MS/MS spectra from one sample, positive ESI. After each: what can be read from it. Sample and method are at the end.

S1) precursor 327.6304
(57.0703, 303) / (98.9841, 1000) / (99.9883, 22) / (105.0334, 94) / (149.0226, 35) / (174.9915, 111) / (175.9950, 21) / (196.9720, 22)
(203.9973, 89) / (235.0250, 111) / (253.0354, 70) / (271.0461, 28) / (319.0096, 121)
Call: Unassigned. Observed at 21.4 min.

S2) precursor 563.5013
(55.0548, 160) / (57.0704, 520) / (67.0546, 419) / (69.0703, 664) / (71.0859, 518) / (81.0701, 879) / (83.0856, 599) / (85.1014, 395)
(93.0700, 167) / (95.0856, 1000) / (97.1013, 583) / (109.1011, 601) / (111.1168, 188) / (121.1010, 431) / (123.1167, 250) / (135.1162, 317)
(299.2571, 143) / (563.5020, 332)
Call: C36H67O4+; most likely C36H68O5 as [M+H-H2O]+. No structure assigned. Class: Glycerolipids. Confidence 0.96. Observed at 21.3 min.
Annotated peaks: m/z 563.5020 C36H67O4+ (precursor); m/z 299.2571 C18H35O3+; m/z 135.1162 C10H15+; m/z 123.1167 C9H15+; m/z 121.1010 C9H13+; m/z 111.1168 C8H15+; m/z 109.1011 C8H13+; m/z 97.1013 C7H13+; m/z 95.0856 C7H11+; m/z 93.0700 C7H9+; m/z 85.1014 C6H13+; m/z 83.0856 C6H11+; m/z 81.0701 C6H9+; m/z 71.0859 C5H11+; m/z 69.0703 C5H9+; m/z 67.0546 C5H7+; m/z 57.0704 C4H9+; m/z 55.0548 C4H7+

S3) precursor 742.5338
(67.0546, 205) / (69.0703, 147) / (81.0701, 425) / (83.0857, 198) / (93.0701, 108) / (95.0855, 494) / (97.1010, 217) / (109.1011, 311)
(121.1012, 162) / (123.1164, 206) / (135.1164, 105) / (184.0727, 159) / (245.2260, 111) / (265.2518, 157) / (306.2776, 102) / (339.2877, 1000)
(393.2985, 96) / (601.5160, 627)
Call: Composition C41H77NO8P+; not identified further. Class: Glycerophospholipids. Confidence 1.00. Observed at 21.6 min.
Annotated peaks: m/z 601.5160 C39H69O4+; m/z 393.2985 C24H41O4+; m/z 339.2877 C21H39O3+; m/z 306.2776 C20H36NO+; m/z 265.2518 C18H33O+; m/z 245.2260 C18H29+; m/z 184.0727 C5H15NO4P+; m/z 135.1164 C10H15+; m/z 123.1164 C9H15+; m/z 121.1012 C9H13+; m/z 109.1011 C8H13+; m/z 97.1010 C7H13+; m/z 95.0855 C7H11+; m/z 93.0701 C7H9+; m/z 83.0857 C6H11+; m/z 81.0701 C6H9+; m/z 69.0703 C5H9+; m/z 67.0546 C5H7+

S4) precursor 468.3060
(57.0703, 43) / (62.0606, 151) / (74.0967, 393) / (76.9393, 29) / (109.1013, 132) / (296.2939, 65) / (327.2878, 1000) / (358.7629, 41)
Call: Fragments are those of a lysophosphatidylethanolamine. Mass fits LPE 17:0, C22H46NO7P, as [M+H]+. Observed at 20.3 min.
Annotated peaks: m/z 327.2878 C20H39O3+; m/z 296.2939 C19H38NO+; m/z 109.1013 C8H13+; m/z 74.0967 C4H12N+; m/z 62.0606 C2H8NO+; m/z 57.0703 C4H9+

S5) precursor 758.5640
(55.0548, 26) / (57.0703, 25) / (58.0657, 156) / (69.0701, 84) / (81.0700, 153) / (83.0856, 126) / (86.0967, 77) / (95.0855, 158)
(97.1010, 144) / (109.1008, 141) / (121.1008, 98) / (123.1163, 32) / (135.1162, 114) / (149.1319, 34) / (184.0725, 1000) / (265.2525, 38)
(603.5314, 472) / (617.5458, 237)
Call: Composition C42H81NO8P+; not identified further. Class: Glycerophospholipids. Confidence 0.98. Observed at 20.3 min.
Annotated peaks: m/z 603.5314 C39H71O4+; m/z 184.0725 C5H15NO4P+; m/z 135.1162 C10H15+; m/z 121.1008 C9H13+; m/z 109.1008 C8H13+; m/z 97.1010 C7H13+; m/z 95.0855 C7H11+; m/z 86.0967 C5H12N+; m/z 83.0856 C6H11+; m/z 81.0700 C6H9+; m/z 69.0701 C5H9+; m/z 58.0657 C3H8N+

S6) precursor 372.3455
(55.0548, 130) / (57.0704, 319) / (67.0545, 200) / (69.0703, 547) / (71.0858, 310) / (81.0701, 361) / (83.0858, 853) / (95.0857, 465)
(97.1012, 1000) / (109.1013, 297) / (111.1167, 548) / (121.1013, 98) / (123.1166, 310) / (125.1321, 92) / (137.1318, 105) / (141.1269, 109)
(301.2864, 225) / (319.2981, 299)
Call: Composition C22H46NO3+; not identified further. Confidence 0.99. Observed at 20.8 min.
Annotated peaks: m/z 319.2981 C22H39O+ loss of 2 H2O + NH3; m/z 141.1269 C9H17O+; m/z 137.1318 C10H17+; m/z 125.1321 C9H17+; m/z 123.1166 C9H15+; m/z 121.1013 C9H13+; m/z 111.1167 C8H15+; m/z 109.1013 C8H13+; m/z 97.1012 C7H13+; m/z 95.0857 C7H11+; m/z 83.0858 C6H11+; m/z 81.0701 C6H9+; m/z 71.0858 C5H11+; m/z 69.0703 C5H9+; m/z 67.0545 C5H7+; m/z 57.0704 C4H9+; m/z 55.0548 C4H7+

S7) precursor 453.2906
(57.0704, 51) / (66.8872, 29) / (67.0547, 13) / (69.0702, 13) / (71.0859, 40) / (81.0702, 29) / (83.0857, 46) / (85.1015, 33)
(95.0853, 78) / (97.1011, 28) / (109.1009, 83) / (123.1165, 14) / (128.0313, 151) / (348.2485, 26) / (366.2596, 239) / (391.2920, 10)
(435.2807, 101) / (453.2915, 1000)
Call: C22H42N2NaO6+; most likely C22H42N2O6 as [M+Na]+. No structure assigned. Class: Carboxylic acids and derivatives. Confidence 0.91. Observed at 20.0 min.
Annotated peaks: m/z 453.2915 C22H42N2NaO6+ (precursor); m/z 435.2807 C22H40N2NaO5+ loss of H2O; m/z 391.2920 C21H40N2NaO3+ loss of CH2O3; m/z 366.2596 C19H37NNaO4+ loss of C3H5NO2; m/z 128.0313 C3H7NNaO3+; m/z 123.1165 C9H15+; m/z 109.1009 C8H13+; m/z 97.1011 C7H13+; m/z 95.0853 C7H11+; m/z 85.1015 C6H13+; m/z 83.0857 C6H11+; m/z 81.0702 C6H9+; m/z 71.0859 C5H11+; m/z 69.0702 C5H9+; m/z 67.0547 C5H7+; m/z 57.0704 C4H9+
Ranked candidates for C22H42N2O6 [M+Na]+: N-3-hydroxy-13-methyl-hexadecanoyl glycyl-serine, CC(C)CCCCCCCCCCCC(O)CC(=O)NCC(=O)NC(CO)C(=O)O, p=0.30; CCCCCCCCCCCCCCC(O)CC(=O)NCC(=O)NC(CO)C(=O)O (in silico), p=0.05; not listed, p=0.65

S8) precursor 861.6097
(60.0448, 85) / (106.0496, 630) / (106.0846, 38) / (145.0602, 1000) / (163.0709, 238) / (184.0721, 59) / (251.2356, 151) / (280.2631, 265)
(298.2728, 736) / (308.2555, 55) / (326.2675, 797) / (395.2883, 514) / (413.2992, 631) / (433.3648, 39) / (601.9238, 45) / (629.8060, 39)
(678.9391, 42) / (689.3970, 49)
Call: Composition C44H85N4O12+; not identified further. Class: Carboxylic acids and derivatives. Confidence 0.98. Observed at 20.1 min.
Annotated peaks: m/z 413.2992 C22H41N2O5+; m/z 395.2883 C22H39N2O4+; m/z 326.2675 C19H36NO3+; m/z 298.2728 C18H36NO2+; m/z 280.2631 C18H34NO+; m/z 251.2356 C17H31O+; m/z 184.0721 C7H10N3O3+; m/z 163.0709 C5H11N2O4+; m/z 145.0602 C5H9N2O3+; m/z 106.0496 C3H8NO3+; m/z 60.0448 C2H6NO+

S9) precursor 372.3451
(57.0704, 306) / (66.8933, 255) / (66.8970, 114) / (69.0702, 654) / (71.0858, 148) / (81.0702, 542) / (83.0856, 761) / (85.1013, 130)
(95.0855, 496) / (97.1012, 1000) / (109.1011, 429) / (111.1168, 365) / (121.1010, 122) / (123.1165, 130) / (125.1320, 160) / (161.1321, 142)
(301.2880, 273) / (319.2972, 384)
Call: Composition C22H46NO3+; not identified further. Confidence 0.99. Observed at 20.3 min.
Annotated peaks: m/z 301.2880 C22H37+ loss of H9NO3; m/z 161.1321 C12H17+; m/z 125.1320 C9H17+; m/z 123.1165 C9H15+; m/z 121.1010 C9H13+; m/z 111.1168 C8H15+; m/z 109.1011 C8H13+; m/z 97.1012 C7H13+; m/z 95.0855 C7H11+; m/z 85.1013 C6H13+; m/z 83.0856 C6H11+; m/z 81.0702 C6H9+; m/z 71.0858 C5H11+; m/z 69.0702 C5H9+; m/z 57.0704 C4H9+

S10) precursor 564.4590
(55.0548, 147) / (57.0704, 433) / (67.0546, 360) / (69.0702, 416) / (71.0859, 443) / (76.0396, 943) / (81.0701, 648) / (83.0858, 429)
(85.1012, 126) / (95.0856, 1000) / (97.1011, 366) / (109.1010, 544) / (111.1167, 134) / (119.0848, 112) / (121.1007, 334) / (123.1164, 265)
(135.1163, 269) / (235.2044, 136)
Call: Best ion formula, uncertain: C34H62NO5+. Class: Carboxylic acids and derivatives. Confidence 0.79. Observed at 21.7 min.
Annotated peaks: m/z 235.2044 C16H27O+; m/z 135.1163 C10H15+; m/z 123.1164 C9H15+; m/z 121.1007 C9H13+; m/z 119.0848 C9H11+; m/z 111.1167 C8H15+; m/z 109.1010 C8H13+; m/z 97.1011 C7H13+; m/z 95.0856 C7H11+; m/z 85.1012 C6H13+; m/z 83.0858 C6H11+; m/z 81.0701 C6H9+; m/z 76.0396 C2H6NO2+; m/z 71.0859 C5H11+; m/z 69.0702 C5H9+; m/z 67.0546 C5H7+; m/z 57.0704 C4H9+; m/z 55.0548 C4H7+

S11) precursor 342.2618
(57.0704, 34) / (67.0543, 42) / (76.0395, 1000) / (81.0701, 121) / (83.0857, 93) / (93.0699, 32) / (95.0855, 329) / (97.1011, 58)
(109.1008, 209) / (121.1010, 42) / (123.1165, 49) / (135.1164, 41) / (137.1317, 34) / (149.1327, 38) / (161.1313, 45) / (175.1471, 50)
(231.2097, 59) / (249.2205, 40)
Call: Composition C19H36NO4+; not identified further. Class: Carboxylic acids and derivatives. Confidence 1.00. Observed at 20.1 min.
Annotated peaks: m/z 231.2097 C17H27+; m/z 175.1471 C13H19+; m/z 161.1313 C12H17+; m/z 135.1164 C10H15+; m/z 123.1165 C9H15+; m/z 121.1010 C9H13+; m/z 109.1008 C8H13+; m/z 97.1011 C7H13+; m/z 95.0855 C7H11+; m/z 83.0857 C6H11+; m/z 81.0701 C6H9+; m/z 76.0395 C2H6NO2+; m/z 67.0543 C5H7+

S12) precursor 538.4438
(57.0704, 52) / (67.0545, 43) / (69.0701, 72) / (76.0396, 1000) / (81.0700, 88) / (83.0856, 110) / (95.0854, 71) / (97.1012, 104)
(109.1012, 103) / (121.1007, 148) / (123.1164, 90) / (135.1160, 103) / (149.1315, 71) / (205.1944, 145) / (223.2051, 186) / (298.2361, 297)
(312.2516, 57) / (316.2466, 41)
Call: Composition C32H60NO5+; not identified further. Class: Carboxylic acids and derivatives. Confidence 1.00. Observed at 21.7 min.
Annotated peaks: m/z 316.2466 C17H34NO4+; m/z 312.2516 C18H34NO3+; m/z 298.2361 C17H32NO3+; m/z 223.2051 C15H27O+; m/z 205.1944 C15H25+; m/z 149.1315 C11H17+; m/z 135.1160 C10H15+; m/z 123.1164 C9H15+; m/z 121.1007 C9H13+; m/z 109.1012 C8H13+; m/z 97.1012 C7H13+; m/z 95.0854 C7H11+; m/z 83.0856 C6H11+; m/z 81.0700 C6H9+; m/z 76.0396 C2H6NO2+; m/z 69.0701 C5H9+; m/z 67.0545 C5H7+; m/z 57.0704 C4H9+

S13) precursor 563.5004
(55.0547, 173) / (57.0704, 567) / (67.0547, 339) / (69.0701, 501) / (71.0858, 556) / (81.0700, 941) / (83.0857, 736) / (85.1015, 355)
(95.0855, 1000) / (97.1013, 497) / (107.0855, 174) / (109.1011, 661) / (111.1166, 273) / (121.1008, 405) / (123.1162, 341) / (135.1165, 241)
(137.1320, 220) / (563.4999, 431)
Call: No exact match. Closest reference: DG 34:1 ([M+H-H2O]+ 577.5190), shifted by -14.0157 (-CH2). Ion formula C36H67O4+. Observed at 20.4 min.
Annotated peaks: m/z 563.4999 C36H67O4+ (precursor); m/z 137.1320 C10H17+; m/z 135.1165 C10H15+; m/z 123.1162 C9H15+; m/z 121.1008 C9H13+; m/z 111.1166 C8H15+; m/z 109.1011 C8H13+; m/z 107.0855 C8H11+; m/z 97.1013 C7H13+; m/z 95.0855 C7H11+; m/z 85.1015 C6H13+; m/z 83.0857 C6H11+; m/z 81.0700 C6H9+; m/z 71.0858 C5H11+; m/z 69.0701 C5H9+; m/z 67.0547 C5H7+; m/z 57.0704 C4H9+; m/z 55.0547 C4H7+

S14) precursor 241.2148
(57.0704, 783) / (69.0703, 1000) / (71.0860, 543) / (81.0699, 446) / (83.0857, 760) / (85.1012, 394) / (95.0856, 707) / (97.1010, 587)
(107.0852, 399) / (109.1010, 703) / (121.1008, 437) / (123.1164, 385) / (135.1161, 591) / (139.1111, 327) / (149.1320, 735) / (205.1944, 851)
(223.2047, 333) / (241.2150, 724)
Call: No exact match. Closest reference: FA 14:1 ([M+H]+ 227.2006), shifted by +14.0157 (+CH2). Formula C15H28O2, [M+H]+. Most simply one more CH2 (methylated form or homolog), position undetermined. Observed at 20.3 min.
Annotated peaks: m/z 241.2150 C15H29O2+ (precursor); m/z 223.2047 C15H27O+ loss of H2O; m/z 205.1944 C15H25+ loss of 2 H2O; m/z 139.1111 C9H15O+; m/z 123.1164 C9H15+; m/z 121.1008 C9H13+; m/z 109.1010 C8H13+; m/z 107.0852 C8H11+; m/z 97.1010 C7H13+; m/z 95.0856 C7H11+; m/z 85.1012 C6H13+; m/z 83.0857 C6H11+; m/z 81.0699 C6H9+; m/z 71.0860 C5H11+; m/z 69.0703 C5H9+; m/z 57.0704 C4H9+

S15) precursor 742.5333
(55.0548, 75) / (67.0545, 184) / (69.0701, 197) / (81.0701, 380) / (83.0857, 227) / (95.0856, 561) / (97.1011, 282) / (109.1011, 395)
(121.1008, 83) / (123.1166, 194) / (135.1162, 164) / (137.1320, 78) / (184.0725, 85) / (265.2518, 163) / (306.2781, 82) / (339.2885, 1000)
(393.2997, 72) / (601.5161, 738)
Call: Composition C41H77NO8P+; not identified further. Class: Glycerophospholipids. Confidence 1.00. Observed at 20.2 min.
Annotated peaks: m/z 601.5161 C39H69O4+; m/z 393.2997 C24H41O4+; m/z 339.2885 C21H39O3+; m/z 306.2781 C20H36NO+; m/z 265.2518 C18H33O+; m/z 184.0725 C5H15NO4P+; m/z 137.1320 C10H17+; m/z 135.1162 C10H15+; m/z 123.1166 C9H15+; m/z 121.1008 C9H13+; m/z 109.1011 C8H13+; m/z 97.1011 C7H13+; m/z 95.0856 C7H11+; m/z 83.0857 C6H11+; m/z 81.0701 C6H9+; m/z 69.0701 C5H9+; m/z 67.0545 C5H7+; m/z 55.0548 C4H7+

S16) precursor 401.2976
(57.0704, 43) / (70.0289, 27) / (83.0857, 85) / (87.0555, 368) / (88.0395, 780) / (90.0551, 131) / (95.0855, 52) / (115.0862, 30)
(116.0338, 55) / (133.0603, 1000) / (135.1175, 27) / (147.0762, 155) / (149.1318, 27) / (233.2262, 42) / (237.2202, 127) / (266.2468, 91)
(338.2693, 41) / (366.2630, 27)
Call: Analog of 3-hydroxyhexadecanoyl asparagine (CCCCCCCCCCCCCC(O)CC(=O)NC(CC(N)=O)C(=O)O); mass difference +14.0157, +CH2. Likely C21H40N2O5, observed as [M+H]+. Suggests one more CH2 (methylated form or homolog). The scaffold is a hypothesis. Observed at 20.2 min.
Annotated peaks: m/z 366.2630 C21H36NO4+ loss of H2O + NH3; m/z 338.2693 C20H36NO3+ loss of CH5NO2; m/z 237.2202 C16H29O+; m/z 233.2262 C17H29+; m/z 149.1318 C11H17+; m/z 147.0762 C5H11N2O3+; m/z 135.1175 C10H15+; m/z 133.0603 C4H9N2O3+; m/z 116.0338 C4H6NO3+; m/z 95.0855 C7H11+; m/z 88.0395 C3H6NO2+; m/z 87.0555 C3H7N2O+; m/z 83.0857 C6H11+; m/z 70.0289 C3H4NO+; m/z 57.0704 C4H9+

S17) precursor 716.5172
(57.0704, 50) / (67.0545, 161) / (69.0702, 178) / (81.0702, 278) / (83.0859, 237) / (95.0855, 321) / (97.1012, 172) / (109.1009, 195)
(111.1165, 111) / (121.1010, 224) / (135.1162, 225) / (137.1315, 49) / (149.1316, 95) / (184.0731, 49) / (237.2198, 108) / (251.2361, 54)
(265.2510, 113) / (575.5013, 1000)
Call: Fragments are those of a phosphatidylethanolamine. Mass fits PE 34:2, C39H74NO8P, as [M+H]+. Only the total of carbons and double bonds is known. Observed at 20.0 min.
Annotated peaks: m/z 575.5013 C37H67O4+; m/z 251.2361 C17H31O+; m/z 149.1316 C11H17+; m/z 137.1315 C10H17+; m/z 135.1162 C10H15+; m/z 121.1010 C9H13+; m/z 111.1165 C8H15+; m/z 109.1009 C8H13+; m/z 97.1012 C7H13+; m/z 95.0855 C7H11+; m/z 83.0859 C6H11+; m/z 81.0702 C6H9+; m/z 69.0702 C5H9+; m/z 67.0545 C5H7+; m/z 57.0704 C4H9+

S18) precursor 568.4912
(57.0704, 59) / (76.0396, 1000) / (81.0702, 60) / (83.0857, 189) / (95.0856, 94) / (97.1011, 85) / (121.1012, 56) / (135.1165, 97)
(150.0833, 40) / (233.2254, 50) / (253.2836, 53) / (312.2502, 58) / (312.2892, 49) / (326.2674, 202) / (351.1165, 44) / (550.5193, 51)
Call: Composition C34H66NO5+; not identified further. Class: Carboxylic acids and derivatives. Confidence 1.00. Observed at 21.5 min.
Annotated peaks: m/z 326.2674 C19H36NO3+; m/z 312.2892 C19H38NO2+; m/z 233.2254 C17H29+; m/z 135.1165 C10H15+; m/z 121.1012 C9H13+; m/z 97.1011 C7H13+; m/z 95.0856 C7H11+; m/z 83.0857 C6H11+; m/z 81.0702 C6H9+; m/z 76.0396 C2H6NO2+; m/z 57.0704 C4H9+

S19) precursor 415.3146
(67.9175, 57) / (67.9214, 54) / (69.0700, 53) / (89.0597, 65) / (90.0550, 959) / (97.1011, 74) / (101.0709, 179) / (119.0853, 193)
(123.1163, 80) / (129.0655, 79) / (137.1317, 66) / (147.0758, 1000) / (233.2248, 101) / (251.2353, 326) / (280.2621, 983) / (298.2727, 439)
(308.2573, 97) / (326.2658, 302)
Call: C22H43N2O5+; most likely C22H42N2O5 as [M+H]+. No structure assigned. Class: Carboxylic acids and derivatives. Confidence 0.95. Observed at 21.1 min.
Annotated peaks: m/z 308.2573 C19H34NO2+; m/z 298.2727 C18H36NO2+; m/z 280.2621 C18H34NO+; m/z 147.0758 C5H11N2O3+; m/z 137.1317 C10H17+; m/z 129.0655 C5H9N2O2+; m/z 123.1163 C9H15+; m/z 119.0853 C9H11+; m/z 101.0709 C4H9N2O+; m/z 97.1011 C7H13+; m/z 90.0550 C3H8NO2+; m/z 69.0700 C5H9+

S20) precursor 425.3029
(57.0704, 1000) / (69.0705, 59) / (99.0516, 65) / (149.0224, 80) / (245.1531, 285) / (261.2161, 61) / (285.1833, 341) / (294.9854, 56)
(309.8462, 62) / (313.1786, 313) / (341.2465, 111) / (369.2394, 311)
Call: Composition C28H41O3+; not identified further. Confidence 0.93. Observed at 21.5 min.
Annotated peaks: m/z 341.2465 C23H33O2+ loss of C5H8O; m/z 313.1786 C20H25O3+; m/z 285.1833 C19H25O2+; m/z 245.1531 C16H21O2+; m/z 149.0224 C8H5O3+; m/z 69.0705 C5H9+; m/z 57.0704 C4H9+

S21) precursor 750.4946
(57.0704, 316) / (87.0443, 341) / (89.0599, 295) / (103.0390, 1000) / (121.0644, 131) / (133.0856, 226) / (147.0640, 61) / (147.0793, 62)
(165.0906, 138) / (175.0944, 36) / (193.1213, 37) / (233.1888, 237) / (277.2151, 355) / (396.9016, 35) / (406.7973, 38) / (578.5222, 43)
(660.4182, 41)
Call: C38H72NO13+; most likely C38H68O13 as [M+NH4]+. No structure assigned. Confidence 0.99. Observed at 20.1 min.
Annotated peaks: m/z 277.2151 C18H29O2+; m/z 233.1888 C16H25O+; m/z 165.0906 C10H13O2+; m/z 147.0793 C10H11O+; m/z 147.0640 C6H11O4+; m/z 133.0856 C6H13O3+; m/z 121.0644 C8H9O+; m/z 103.0390 C4H7O3+; m/z 89.0599 C4H9O2+; m/z 87.0443 C4H7O2+; m/z 57.0704 C4H9+

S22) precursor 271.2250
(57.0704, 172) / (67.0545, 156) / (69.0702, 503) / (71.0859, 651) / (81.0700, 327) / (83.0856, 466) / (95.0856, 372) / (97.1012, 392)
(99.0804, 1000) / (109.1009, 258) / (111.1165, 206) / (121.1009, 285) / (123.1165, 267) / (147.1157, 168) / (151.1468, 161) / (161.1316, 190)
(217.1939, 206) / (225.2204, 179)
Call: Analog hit: FA 16:1 | [M+H]+ | delta +15.9949 | +O. So [M+H]+ of C16H30O3. The link is tentative. Observed at 20.4 min.
Annotated peaks: m/z 123.1165 C9H15+; m/z 121.1009 C9H13+; m/z 111.1165 C8H15+; m/z 109.1009 C8H13+; m/z 99.0804 C6H11O+; m/z 97.1012 C7H13+; m/z 95.0856 C7H11+; m/z 83.0856 C6H11+; m/z 81.0700 C6H9+; m/z 71.0859 C5H11+; m/z 69.0702 C5H9+; m/z 67.0545 C5H7+; m/z 57.0704 C4H9+

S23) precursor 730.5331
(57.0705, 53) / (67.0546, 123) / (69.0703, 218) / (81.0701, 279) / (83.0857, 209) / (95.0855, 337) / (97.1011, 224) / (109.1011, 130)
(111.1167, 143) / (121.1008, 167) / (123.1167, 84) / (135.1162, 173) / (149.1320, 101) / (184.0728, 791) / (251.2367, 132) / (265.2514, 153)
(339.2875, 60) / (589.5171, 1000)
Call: Composition C40H77NO8P+; not identified further. Class: Glycerophospholipids. Confidence 1.00. Observed at 21.6 min.
Annotated peaks: m/z 589.5171 C38H69O4+; m/z 339.2875 C21H39O3+; m/z 265.2514 C18H33O+; m/z 251.2367 C17H31O+; m/z 184.0728 C5H15NO4P+; m/z 149.1320 C11H17+; m/z 135.1162 C10H15+; m/z 123.1167 C9H15+; m/z 121.1008 C9H13+; m/z 111.1167 C8H15+; m/z 109.1011 C8H13+; m/z 97.1011 C7H13+; m/z 95.0855 C7H11+; m/z 83.0857 C6H11+; m/z 81.0701 C6H9+; m/z 69.0703 C5H9+; m/z 67.0546 C5H7+; m/z 57.0705 C4H9+

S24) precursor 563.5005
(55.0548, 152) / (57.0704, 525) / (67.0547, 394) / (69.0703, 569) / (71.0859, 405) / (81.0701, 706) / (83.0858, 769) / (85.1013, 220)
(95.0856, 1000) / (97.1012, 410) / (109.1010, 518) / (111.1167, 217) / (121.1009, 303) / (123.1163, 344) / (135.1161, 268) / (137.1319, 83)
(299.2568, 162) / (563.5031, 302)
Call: Composition C36H67O4+; not identified further. Class: Glycerolipids. Confidence 0.99. Observed at 22.0 min.
Annotated peaks: m/z 563.5031 C36H67O4+ (precursor); m/z 299.2568 C18H35O3+; m/z 137.1319 C10H17+; m/z 135.1161 C10H15+; m/z 123.1163 C9H15+; m/z 121.1009 C9H13+; m/z 111.1167 C8H15+; m/z 109.1010 C8H13+; m/z 97.1012 C7H13+; m/z 95.0856 C7H11+; m/z 85.1013 C6H13+; m/z 83.0858 C6H11+; m/z 81.0701 C6H9+; m/z 71.0859 C5H11+; m/z 69.0703 C5H9+; m/z 67.0547 C5H7+; m/z 57.0704 C4H9+; m/z 55.0548 C4H7+

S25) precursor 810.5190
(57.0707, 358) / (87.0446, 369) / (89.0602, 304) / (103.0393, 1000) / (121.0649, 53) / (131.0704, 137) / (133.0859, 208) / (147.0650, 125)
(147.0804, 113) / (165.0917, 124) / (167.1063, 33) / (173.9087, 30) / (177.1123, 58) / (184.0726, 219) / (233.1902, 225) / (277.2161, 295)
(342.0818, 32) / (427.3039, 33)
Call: C40H76NO15+; most likely C40H72O15 as [M+NH4]+. No structure assigned. Class: Benzene and substituted derivatives. Confidence 0.99. Observed at 20.0 min.
Annotated peaks: m/z 277.2161 C18H29O2+; m/z 233.1902 C16H25O+; m/z 184.0726 C9H12O4+•; m/z 177.1123 C8H17O4+; m/z 165.0917 C10H13O2+; m/z 147.0804 C10H11O+; m/z 147.0650 C6H11O4+; m/z 133.0859 C6H13O3+; m/z 131.0704 C6H11O3+; m/z 121.0649 C8H9O+; m/z 103.0393 C4H7O3+; m/z 89.0602 C4H9O2+; m/z 87.0446 C4H7O2+; m/z 57.0707 C4H9+
Ranked candidates for C40H72O15 [M+NH4]+: CCCCCCCCc1ccc(OCCOCCOCCOCCOCCOCCOCCOCCOCCOCCOCCOCCOCC(=O)O)cc1, p=0.18; CC(C)(C)CC(C)(C)c1ccc(OCCOCCOCCOCCOCCOCCOCCOCCOCCOCCOCCOCCOCC(=O)O)cc1 (in silico), p=0.16; not listed, p=0.66

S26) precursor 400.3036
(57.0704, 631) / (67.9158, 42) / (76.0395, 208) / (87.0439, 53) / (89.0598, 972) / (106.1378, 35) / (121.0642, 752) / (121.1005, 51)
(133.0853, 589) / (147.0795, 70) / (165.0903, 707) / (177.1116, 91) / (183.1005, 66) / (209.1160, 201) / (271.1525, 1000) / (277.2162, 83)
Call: Composition C22H42NO5+; not identified further. Class: Benzene and substituted derivatives. Confidence 1.00. Observed at 20.5 min.
Annotated peaks: m/z 271.1525 C14H23O5+; m/z 209.1160 C12H17O3+; m/z 183.1005 C10H15O3+; m/z 165.0903 C10H13O2+; m/z 147.0795 C10H11O+; m/z 121.1005 C9H13+; m/z 121.0642 C8H9O+; m/z 87.0439 C4H7O2+; m/z 57.0704 C4H9+

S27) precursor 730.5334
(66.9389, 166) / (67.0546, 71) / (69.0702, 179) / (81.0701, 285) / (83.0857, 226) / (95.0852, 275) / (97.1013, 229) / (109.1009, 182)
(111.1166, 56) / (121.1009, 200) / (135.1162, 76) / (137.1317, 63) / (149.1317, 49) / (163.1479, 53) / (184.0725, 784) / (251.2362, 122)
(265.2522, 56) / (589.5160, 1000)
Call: Composition C40H77NO8P+; not identified further. Class: Glycerophospholipids. Confidence 1.00. Observed at 20.4 min.
Annotated peaks: m/z 589.5160 C38H69O4+; m/z 265.2522 C18H33O+; m/z 251.2362 C17H31O+; m/z 184.0725 C5H15NO4P+; m/z 163.1479 C12H19+; m/z 149.1317 C11H17+; m/z 137.1317 C10H17+; m/z 135.1162 C10H15+; m/z 121.1009 C9H13+; m/z 111.1166 C8H15+; m/z 109.1009 C8H13+; m/z 97.1013 C7H13+; m/z 95.0852 C7H11+; m/z 83.0857 C6H11+; m/z 81.0701 C6H9+; m/z 69.0702 C5H9+; m/z 67.0546 C5H7+

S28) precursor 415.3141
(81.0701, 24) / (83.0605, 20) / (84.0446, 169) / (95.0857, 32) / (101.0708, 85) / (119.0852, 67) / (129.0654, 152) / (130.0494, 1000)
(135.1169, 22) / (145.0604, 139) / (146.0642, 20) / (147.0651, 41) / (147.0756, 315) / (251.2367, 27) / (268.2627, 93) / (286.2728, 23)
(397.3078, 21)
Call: C22H43N2O5+; most likely C22H42N2O5 as [M+H]+. No structure assigned. Class: Carboxylic acids and derivatives. Confidence 0.99. Observed at 20.0 min.
Annotated peaks: m/z 268.2627 C17H34NO+; m/z 147.0756 C5H11N2O3+; m/z 145.0604 C5H9N2O3+; m/z 130.0494 C5H8NO3+; m/z 129.0654 C5H9N2O2+; m/z 119.0852 C9H11+; m/z 101.0708 C4H9N2O+; m/z 84.0446 C4H6NO+
Ranked candidates for C22H42N2O5 [M+H]+: CCCCCCCCCCCCCCC(O)CC(=O)NC(CCC(N)=O)C(=O)O (in silico), p=0.14; not listed, p=0.86

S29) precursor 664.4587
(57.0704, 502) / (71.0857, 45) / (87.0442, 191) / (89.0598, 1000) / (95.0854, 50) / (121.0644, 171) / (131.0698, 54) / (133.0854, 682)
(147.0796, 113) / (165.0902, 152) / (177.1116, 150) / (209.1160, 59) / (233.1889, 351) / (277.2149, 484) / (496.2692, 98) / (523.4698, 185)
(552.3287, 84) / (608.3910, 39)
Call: C34H66NO11+; most likely C34H62O11 as [M+NH4]+. No structure assigned. Confidence 0.97. Observed at 20.1 min.
Annotated peaks: m/z 523.4698 C33H63O4+; m/z 277.2149 C18H29O2+; m/z 233.1889 C16H25O+; m/z 209.1160 C12H17O3+; m/z 177.1116 C8H17O4+; m/z 165.0902 C10H13O2+; m/z 147.0796 C10H11O+; m/z 133.0854 C6H13O3+; m/z 131.0698 C6H11O3+; m/z 121.0644 C8H9O+; m/z 95.0854 C7H11+; m/z 89.0598 C4H9O2+; m/z 87.0442 C4H7O2+; m/z 71.0857 C5H11+; m/z 57.0704 C4H9+
Ranked candidates for C34H62O11 [M+NH4]+: Oxtoxynol-10, CC(C)(C)CC(C)(C)c1ccc(OCCOCCOCCOCCOCCOCCOCCOCCOCCOCCO)cc1, p=0.48; CCCCCCCCc1ccc(OCCOCCOCCOCCOCCOCCOCCOCCOCCOCCO)cc1, p=0.10; not listed, p=0.42

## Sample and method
Organism or sample type: Maribacter dokdonensis
Mass spectrometer: Q Exactive Plus
Preparation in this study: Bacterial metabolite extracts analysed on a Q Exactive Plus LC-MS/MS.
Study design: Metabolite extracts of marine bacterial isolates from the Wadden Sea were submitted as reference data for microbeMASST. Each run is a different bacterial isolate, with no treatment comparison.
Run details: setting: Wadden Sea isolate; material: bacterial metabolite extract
Title: microbeMASST submission MPI Bremen
